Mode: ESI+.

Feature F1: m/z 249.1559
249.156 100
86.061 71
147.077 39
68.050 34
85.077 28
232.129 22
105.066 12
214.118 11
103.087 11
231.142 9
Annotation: [M+H]+ of C9H20N4O4: Negamycin, CN(CC(=O)O)NC(=O)CC(N)CC(O)CN. Class: Carboxylic acids and derivatives. Eluted at 63 s.
Peaks: 249.156: precursor | 232.129: C9H18N3O4+ loss of NH3 | 214.118: C9H16N3O3+ loss of H2O + NH3 | 147.077: C5H11N2O3+ from *CC(=O)NN(C)CC(=O)O | 105.066: C3H9N2O2+ | 103.087: C4H11N2O+ from *C(N)CC(O)CN | 86.061: C4H8NO+ | 85.077: C4H9N2+ | 68.050: C4H6N+
Ranked candidates for C9H20N4O4 [M+H]+: Negamycin, CN(CC(=O)O)NC(=O)CC(N)CC(O)CN, p=92% | something else, p=8%

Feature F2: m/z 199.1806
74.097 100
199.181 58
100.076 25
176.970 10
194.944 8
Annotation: Likely formula C11H22N2O ([M+H]+, ion C11H23N2O+). Class: Organic carbonic acids and derivatives. Eluted at 68 s.
Peaks: 199.181: precursor | 100.076: C5H10NO+ loss of C6H13N | 74.097: C4H12N+
Ranked candidates for C11H22N2O [M+H]+: 3-cyclohexyl-1,1-diethylurea, CCN(CC)C(=O)NC1CCCCC1, p=20% | something else, p=80%

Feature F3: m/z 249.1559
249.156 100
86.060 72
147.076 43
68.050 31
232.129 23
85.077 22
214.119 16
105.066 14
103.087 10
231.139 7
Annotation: [M+H]+ of C9H20N4O4: Negamycin, CN(CC(=O)O)NC(=O)CC(N)CC(O)CN. Class: Carboxylic acids and derivatives. Eluted at 69 s.
Peaks: 249.156: precursor | 232.129: C9H18N3O4+ loss of NH3 | 214.119: C9H16N3O3+ loss of H2O + NH3 | 147.076: C5H11N2O3+ from *CC(=O)NN(C)CC(=O)O | 105.066: C3H9N2O2+ | 103.087: C4H11N2O+ from *C(N)CC(O)CN | 86.060: C4H8NO+ | 85.077: C4H9N2+ | 68.050: C4H6N+
Ranked candidates for C9H20N4O4 [M+H]+: Negamycin, CN(CC(=O)O)NC(=O)CC(N)CC(O)CN, p=92% | something else, p=8%

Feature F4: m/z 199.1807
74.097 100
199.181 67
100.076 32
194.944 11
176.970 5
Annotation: Likely formula C11H22N2O ([M+H]+, ion C11H23N2O+). Class: Organic carbonic acids and derivatives. Eluted at 73 s.
Peaks: 199.181: precursor | 100.076: C5H10NO+ loss of C6H13N | 74.097: C4H12N+
Ranked candidates for C11H22N2O [M+H]+: 3-cyclohexyl-1,1-diethylurea, CCN(CC)C(=O)NC1CCCCC1, p=20% | something else, p=80%

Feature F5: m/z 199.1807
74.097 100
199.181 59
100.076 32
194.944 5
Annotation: Likely formula C11H22N2O ([M+H]+, ion C11H23N2O+). Eluted at 84 s.
Peaks: 199.181: precursor | 100.076: C5H10NO+ loss of C6H13N | 74.097: C4H12N+
Ranked candidates for C11H22N2O [M+H]+: 3-cyclohexyl-1,1-diethylurea, CCN(CC)C(=O)NC1CCCCC1, p=20% | something else, p=80%

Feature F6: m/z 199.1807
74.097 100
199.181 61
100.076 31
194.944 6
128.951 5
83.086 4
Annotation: Likely formula C11H22N2O ([M+H]+, ion C11H23N2O+). Class: Organic carbonic acids and derivatives. Eluted at 89 s.
Peaks: 199.181: precursor | 100.076: C5H10NO+ loss of C6H13N | 83.086: C6H11+ | 74.097: C4H12N+
Ranked candidates for C11H22N2O [M+H]+: 3-cyclohexyl-1,1-diethylurea, CCN(CC)C(=O)NC1CCCCC1, p=15% | something else, p=85%

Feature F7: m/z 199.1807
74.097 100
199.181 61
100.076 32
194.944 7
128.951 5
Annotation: Likely formula C11H22N2O ([M+H]+, ion C11H23N2O+). Class: Organic carbonic acids and derivatives. Eluted at 94 s.
Peaks: 199.181: precursor | 100.076: C5H10NO+ loss of C6H13N | 74.097: C4H12N+
Ranked candidates for C11H22N2O [M+H]+: 3-cyclohexyl-1,1-diethylurea, CCN(CC)C(=O)NC1CCCCC1, p=20% | something else, p=80%

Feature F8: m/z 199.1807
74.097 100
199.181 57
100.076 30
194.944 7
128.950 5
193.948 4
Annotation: Likely formula C11H22N2O ([M+H]+, ion C11H23N2O+). Class: Organic carbonic acids and derivatives. Eluted at 100 s.
Peaks: 199.181: precursor | 100.076: C5H10NO+ loss of C6H13N | 74.097: C4H12N+
Ranked candidates for C11H22N2O [M+H]+: 3-cyclohexyl-1,1-diethylurea, CCN(CC)C(=O)NC1CCCCC1, p=20% | something else, p=80%

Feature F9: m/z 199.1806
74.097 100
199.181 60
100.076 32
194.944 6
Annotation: Likely formula C11H22N2O ([M+H]+, ion C11H23N2O+). Class: Organic carbonic acids and derivatives. Eluted at 105 s.
Peaks: 199.181: precursor | 100.076: C5H10NO+ loss of C6H13N | 74.097: C4H12N+
Ranked candidates for C11H22N2O [M+H]+: 3-cyclohexyl-1,1-diethylurea, CCN(CC)C(=O)NC1CCCCC1, p=15% | something else, p=85%

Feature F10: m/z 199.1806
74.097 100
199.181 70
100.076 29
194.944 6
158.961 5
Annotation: Likely formula C11H22N2O ([M+H]+, ion C11H23N2O+). Class: Organic carbonic acids and derivatives. Eluted at 111 s.
Peaks: 199.181: precursor | 100.076: C5H10NO+ loss of C6H13N | 74.097: C4H12N+
Ranked candidates for C11H22N2O [M+H]+: 3-cyclohexyl-1,1-diethylurea, CCN(CC)C(=O)NC1CCCCC1, p=20% | something else, p=80%

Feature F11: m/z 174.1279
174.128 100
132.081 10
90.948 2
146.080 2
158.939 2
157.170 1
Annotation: Likely formula C12H15N ([M+H]+, ion C12H16N+). Eluted at 115 s.
Peaks: 174.128: precursor | 132.081: C9H10N+ loss of C3H6

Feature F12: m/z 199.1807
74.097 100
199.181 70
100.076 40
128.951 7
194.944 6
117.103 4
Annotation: Likely formula C11H22N2O ([M+H]+, ion C11H23N2O+). Class: Organic carbonic acids and derivatives. Eluted at 116 s.
Peaks: 199.181: precursor | 117.103: C5H13N2O+ loss of C6H10 | 100.076: C5H10NO+ loss of C6H13N | 74.097: C4H12N+
Ranked candidates for C11H22N2O [M+H]+: 3-cyclohexyl-1,1-diethylurea, CCN(CC)C(=O)NC1CCCCC1, p=45% | something else, p=55%

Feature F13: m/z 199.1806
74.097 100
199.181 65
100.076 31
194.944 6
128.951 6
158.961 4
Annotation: Likely formula C11H22N2O ([M+H]+, ion C11H23N2O+). Class: Organic carbonic acids and derivatives. Eluted at 127 s.
Peaks: 199.181: precursor | 100.076: C5H10NO+ loss of C6H13N | 74.097: C4H12N+
Ranked candidates for C11H22N2O [M+H]+: 3-cyclohexyl-1,1-diethylurea, CCN(CC)C(=O)NC1CCCCC1, p=15% | something else, p=85%

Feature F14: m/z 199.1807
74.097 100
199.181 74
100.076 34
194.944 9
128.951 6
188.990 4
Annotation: Likely formula C11H22N2O ([M+H]+, ion C11H23N2O+). Class: Organic carbonic acids and derivatives. Eluted at 133 s.
Peaks: 199.181: precursor | 100.076: C5H10NO+ loss of C6H13N | 74.097: C4H12N+
Ranked candidates for C11H22N2O [M+H]+: 3-cyclohexyl-1,1-diethylurea, CCN(CC)C(=O)NC1CCCCC1, p=15% | something else, p=85%

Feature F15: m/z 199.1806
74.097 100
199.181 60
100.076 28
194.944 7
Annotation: Likely formula C11H22N2O ([M+H]+, ion C11H23N2O+). Class: Organic carbonic acids and derivatives. Eluted at 138 s.
Peaks: 199.181: precursor | 100.076: C5H10NO+ loss of C6H13N | 74.097: C4H12N+
Ranked candidates for C11H22N2O [M+H]+: 3-cyclohexyl-1,1-diethylurea, CCN(CC)C(=O)NC1CCCCC1, p=20% | something else, p=80%

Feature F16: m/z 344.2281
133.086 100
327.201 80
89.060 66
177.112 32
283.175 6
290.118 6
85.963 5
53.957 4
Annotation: [M+NH4]+ of C14H30O8: heptaethylene glycol, OCCOCCOCCOCCOCCOCCOCCO. Class: Organooxygen compounds. Eluted at 139 s.
Peaks: 327.201: C14H31O8+ loss of NH3 | 283.175: C12H27O7+ from *OCCOCCOCCOCCOCCOCCO | 177.112: C8H17O4+ from *CCOCCOCCOCCO | 133.086: C6H13O3+ from *CCOCCOCCO | 89.060: C4H9O2+ from *CCOCCO
Ranked candidates for C14H30O8 [M+NH4]+: heptaethylene glycol, OCCOCCOCCOCCOCCOCCOCCO, p=94% | something else, p=6%

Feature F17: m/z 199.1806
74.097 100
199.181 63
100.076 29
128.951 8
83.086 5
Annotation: Likely formula C11H22N2O ([M+H]+, ion C11H23N2O+). Class: Organic carbonic acids and derivatives. Eluted at 143 s.
Peaks: 199.181: precursor | 100.076: C5H10NO+ loss of C6H13N | 83.086: C6H11+ | 74.097: C4H12N+
Ranked candidates for C11H22N2O [M+H]+: 3-cyclohexyl-1,1-diethylurea, CCN(CC)C(=O)NC1CCCCC1, p=15% | something else, p=85%

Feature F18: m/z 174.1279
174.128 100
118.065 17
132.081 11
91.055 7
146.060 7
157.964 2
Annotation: Likely formula C12H15N ([M+H]+, ion C12H16N+). Eluted at 147 s.
Peaks: 174.128: precursor | 132.081: C9H10N+ loss of C3H6 | 118.065: C8H8N+ loss of C4H8 | 91.055: C7H7+ loss of C5H9N
Ranked candidates for C12H15N [M+H]+: 2,2,4-Trimethyl-1,2-dihydroquinoline, CC1=CC(C)(C)Nc2ccccc21, p=36% | 2-(2-methylprop-1-enyl)-2,3-dihydro-1H-indole, CC(C)=CC1Cc2ccccc2N1, p=4% | something else, p=60%

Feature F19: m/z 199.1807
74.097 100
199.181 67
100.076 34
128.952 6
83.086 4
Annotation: Likely formula C11H22N2O ([M+H]+, ion C11H23N2O+). Eluted at 149 s.
Peaks: 199.181: precursor | 100.076: C5H10NO+ loss of C6H13N | 83.086: C6H11+ | 74.097: C4H12N+
Ranked candidates for C11H22N2O [M+H]+: 3-cyclohexyl-1,1-diethylurea, CCN(CC)C(=O)NC1CCCCC1, p=20% | something else, p=80%

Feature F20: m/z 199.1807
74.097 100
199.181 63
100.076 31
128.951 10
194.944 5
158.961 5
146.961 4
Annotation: Likely formula C11H22N2O ([M+H]+, ion C11H23N2O+). Class: Organic carbonic acids and derivatives. Eluted at 155 s.
Peaks: 199.181: precursor | 100.076: C5H10NO+ loss of C6H13N | 74.097: C4H12N+
Ranked candidates for C11H22N2O [M+H]+: 3-cyclohexyl-1,1-diethylurea, CCN(CC)C(=O)NC1CCCCC1, p=15% | something else, p=85%

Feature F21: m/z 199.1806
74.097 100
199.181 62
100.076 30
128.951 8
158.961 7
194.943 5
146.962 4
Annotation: Likely formula C11H22N2O ([M+H]+, ion C11H23N2O+). Class: Organic carbonic acids and derivatives. Eluted at 160 s.
Peaks: 199.181: precursor | 100.076: C5H10NO+ loss of C6H13N | 74.097: C4H12N+
Ranked candidates for C11H22N2O [M+H]+: 3-cyclohexyl-1,1-diethylurea, CCN(CC)C(=O)NC1CCCCC1, p=15% | something else, p=85%

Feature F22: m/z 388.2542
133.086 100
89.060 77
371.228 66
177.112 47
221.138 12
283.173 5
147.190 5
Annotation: [M+NH4]+ of C16H34O9: Octaethylene glycol, OCCOCCOCCOCCOCCOCCOCCOCCO. Class: Organooxygen compounds. Eluted at 164 s.
Peaks: 371.228: C16H35O9+ loss of NH3 | 177.112: C8H17O4+ from *CCOCCOCCOCCO | 133.086: C6H13O3+ from *CCOCCOCCO | 89.060: C4H9O2+ from *CCOCCO
Ranked candidates for C16H34O9 [M+NH4]+: Octaethylene glycol, OCCOCCOCCOCCOCCOCCOCCOCCO, p=92% | something else, p=8%

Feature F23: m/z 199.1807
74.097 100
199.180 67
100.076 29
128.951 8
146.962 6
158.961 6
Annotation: Likely formula C11H22N2O ([M+H]+, ion C11H23N2O+). Class: Organic carbonic acids and derivatives. Eluted at 165 s.
Peaks: 199.180: precursor | 100.076: C5H10NO+ loss of C6H13N | 74.097: C4H12N+
Ranked candidates for C11H22N2O [M+H]+: 3-cyclohexyl-1,1-diethylurea, CCN(CC)C(=O)NC1CCCCC1, p=15% | something else, p=85%

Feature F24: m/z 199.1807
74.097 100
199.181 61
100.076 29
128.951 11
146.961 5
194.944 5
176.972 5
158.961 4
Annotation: Likely formula C11H22N2O ([M+H]+, ion C11H23N2O+). Class: Organic carbonic acids and derivatives. Eluted at 173 s.
Peaks: 199.181: precursor | 100.076: C5H10NO+ loss of C6H13N | 74.097: C4H12N+
Ranked candidates for C11H22N2O [M+H]+: 3-cyclohexyl-1,1-diethylurea, CCN(CC)C(=O)NC1CCCCC1, p=15% | something else, p=85%

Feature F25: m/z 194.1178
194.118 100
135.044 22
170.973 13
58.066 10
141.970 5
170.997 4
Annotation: Likely formula C11H15NO2 ([M+H]+, ion C11H16NO2+). Eluted at 173 s.
Peaks: 194.118: precursor | 135.044: C8H7O2+ loss of C3H9N | 58.066: C3H8N+
Ranked candidates for C11H15NO2 [M+H]+: 1,3-Benzodioxolylbutanamine, CCC(N)Cc1ccc2c(c1)OCO2, p=26% | something else, p=74%

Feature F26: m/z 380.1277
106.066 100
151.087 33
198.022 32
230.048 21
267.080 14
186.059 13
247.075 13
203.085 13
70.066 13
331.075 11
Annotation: Likely formula C17H21N3O5S ([M+H]+, ion C17H22N3O5S+). Eluted at 177 s.
Peaks: 331.075: C16H15N2O4S+ loss of CH7NO | 267.080: C12H15N2O3S+ | 247.075: C9H15N2O4S+ | 230.048: C9H12NO4S+ | 198.022: C8H8NO3S+ | 186.059: C8H12NO2S+ | 151.087: C8H11N2O+ | 106.066: C7H8N+ | 70.066: C4H8N+
Ranked candidates for C17H21N3O5S [M+H]+: COC(=O)C(NC(=O)C(N)c1ccccc1)C1NC(C(=O)O)=C(C)CS1 (in silico), p=7% | COC1(NC(=O)C(N)c2ccccc2)C(=O)N2C(C(=O)O)C(C)(C)SC21, p=6% | something else, p=87%

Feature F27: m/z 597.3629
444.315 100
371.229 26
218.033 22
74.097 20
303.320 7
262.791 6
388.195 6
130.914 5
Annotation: Not annotated. Eluted at 180 s.

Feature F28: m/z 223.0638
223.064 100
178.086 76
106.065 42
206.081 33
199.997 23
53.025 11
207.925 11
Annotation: No confident match or formula. Eluted at 182 s.

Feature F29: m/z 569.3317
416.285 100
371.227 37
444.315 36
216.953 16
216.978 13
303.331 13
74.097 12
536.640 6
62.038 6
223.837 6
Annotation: Unassigned. Eluted at 183 s.

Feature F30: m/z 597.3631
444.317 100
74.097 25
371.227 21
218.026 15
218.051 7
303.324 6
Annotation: Unknown. Eluted at 185 s.

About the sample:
Acquired on: Q Exactive HF
Preparation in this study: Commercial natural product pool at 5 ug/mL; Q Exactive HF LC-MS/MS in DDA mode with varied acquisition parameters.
Method: DDA, NCE 20
Material: commercial natural products pool
Dose: 5 ug/mL
Title: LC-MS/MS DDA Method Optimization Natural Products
Keywords: Natural compounds, Parameters, DDA
